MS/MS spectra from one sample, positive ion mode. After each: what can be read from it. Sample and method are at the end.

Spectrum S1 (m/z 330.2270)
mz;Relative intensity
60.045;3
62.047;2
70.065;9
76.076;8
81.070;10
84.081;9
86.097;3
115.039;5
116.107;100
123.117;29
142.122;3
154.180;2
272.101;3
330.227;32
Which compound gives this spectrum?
C17H32NO5+; most likely C17H31NO5 as [M+H]+. No structure assigned. It comes off at 155 s.
Ranked candidates for C17H31NO5 [M+H]+: COCCN1C(C)(C)CC(OC(=O)CCCC(=O)O)CC1(C)C (in silico) (0.09); COCCN1C(C)(C)CC(OC(=O)CCC(=O)OC)CC1(C)C (in silico) (0.06); none of these (0.85)

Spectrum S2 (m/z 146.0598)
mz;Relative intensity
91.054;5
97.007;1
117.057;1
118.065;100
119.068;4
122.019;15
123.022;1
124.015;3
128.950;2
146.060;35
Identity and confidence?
Composition C9H8NO+; not identified further. It comes off at 177 s.

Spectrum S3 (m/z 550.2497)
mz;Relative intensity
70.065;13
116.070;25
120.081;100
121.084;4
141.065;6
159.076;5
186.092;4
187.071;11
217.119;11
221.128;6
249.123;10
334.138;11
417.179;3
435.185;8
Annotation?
C25H36N5O9+; most likely C25H35N5O9 as [M+H]+. No structure assigned. It comes off at 149 s.

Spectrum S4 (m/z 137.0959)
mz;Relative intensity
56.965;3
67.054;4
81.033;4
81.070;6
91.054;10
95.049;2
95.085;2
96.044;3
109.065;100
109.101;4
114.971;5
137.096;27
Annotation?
C9H13O+; most likely C9H12O as [M+H]+. No structure assigned. It comes off at 171 s.
Ranked candidates for C9H12O [M+H]+: 4-Methylphenetole, CCOc1ccc(C)cc1 (0.11); 1-Ethoxy-2-methylbenzene, CCOc1ccccc1C (0.06); 1-ethoxy-3-methylbenzene, CCOc1cccc(C)c1 (0.04); none of these (0.79)

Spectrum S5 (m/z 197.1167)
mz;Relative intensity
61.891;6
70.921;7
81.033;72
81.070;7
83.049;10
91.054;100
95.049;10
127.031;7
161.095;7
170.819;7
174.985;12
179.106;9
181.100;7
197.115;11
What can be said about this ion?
Composition C11H17O3+; not identified further. It comes off at 185 s.

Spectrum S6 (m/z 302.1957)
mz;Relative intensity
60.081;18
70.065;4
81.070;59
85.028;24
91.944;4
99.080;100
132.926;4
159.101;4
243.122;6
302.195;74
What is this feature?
C15H28NO5+; most likely C15H27NO5 as [M+H]+. No structure assigned. It comes off at 148 s.

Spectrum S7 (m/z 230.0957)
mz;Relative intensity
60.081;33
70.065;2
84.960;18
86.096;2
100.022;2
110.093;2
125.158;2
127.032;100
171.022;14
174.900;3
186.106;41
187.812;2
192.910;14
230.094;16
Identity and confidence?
Composition C9H16N3O2S+; not identified further. It comes off at 166 s.

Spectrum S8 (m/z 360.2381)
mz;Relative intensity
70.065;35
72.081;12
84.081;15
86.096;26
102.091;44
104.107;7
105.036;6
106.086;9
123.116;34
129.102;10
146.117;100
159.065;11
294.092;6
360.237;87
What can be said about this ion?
C18H34NO6+; most likely C18H33NO6 as [M+H]+. No structure assigned. It comes off at 149 s.
Ranked candidates for C18H33NO6 [M+H]+: COC(=O)CCC(=O)OC1CC(C)(C)N(OCC(C)(C)O)C(C)(C)C1 (0.04); CC(C)(O)CON1C(C)(C)CC(OC(=O)CCCC(=O)O)CC1(C)C (0.03); CC1(C)CC(O)CC(C)(C)N1CCOCCOC(=O)CCCC(=O)O (in silico) (0.03); none of these (0.90)

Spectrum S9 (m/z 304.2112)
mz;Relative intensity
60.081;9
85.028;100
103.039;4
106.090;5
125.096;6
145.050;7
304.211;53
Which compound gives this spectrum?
[M+H]+ of CAR 8:0;O, C15H29NO5 (rule-based lipid annotation). It comes off at 174 s.

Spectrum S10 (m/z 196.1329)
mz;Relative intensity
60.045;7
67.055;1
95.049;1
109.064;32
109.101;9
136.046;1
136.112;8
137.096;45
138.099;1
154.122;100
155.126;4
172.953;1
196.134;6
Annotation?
Composition C11H18NO2+; not identified further. It comes off at 169 s.

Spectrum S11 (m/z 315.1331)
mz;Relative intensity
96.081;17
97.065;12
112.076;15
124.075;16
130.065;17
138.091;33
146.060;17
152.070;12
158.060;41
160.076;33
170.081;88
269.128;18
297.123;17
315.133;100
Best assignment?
C17H19N2O4+; most likely C17H18N2O4 as [M+H]+. No structure assigned. It comes off at 169 s.

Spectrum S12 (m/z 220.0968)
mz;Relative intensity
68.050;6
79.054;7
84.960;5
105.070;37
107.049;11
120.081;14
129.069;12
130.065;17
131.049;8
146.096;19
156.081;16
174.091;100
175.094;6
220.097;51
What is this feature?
Composition C12H14NO3+; not identified further. Likely class: Carboxylic acids and derivatives. It comes off at 170 s.

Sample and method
Source: Mus musculus
MS platform: Q Exactive
Preparation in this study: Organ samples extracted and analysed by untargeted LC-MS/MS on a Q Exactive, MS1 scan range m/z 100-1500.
Sample: sex: female
Dataset: ABX 3D Mouse Plates 22-28
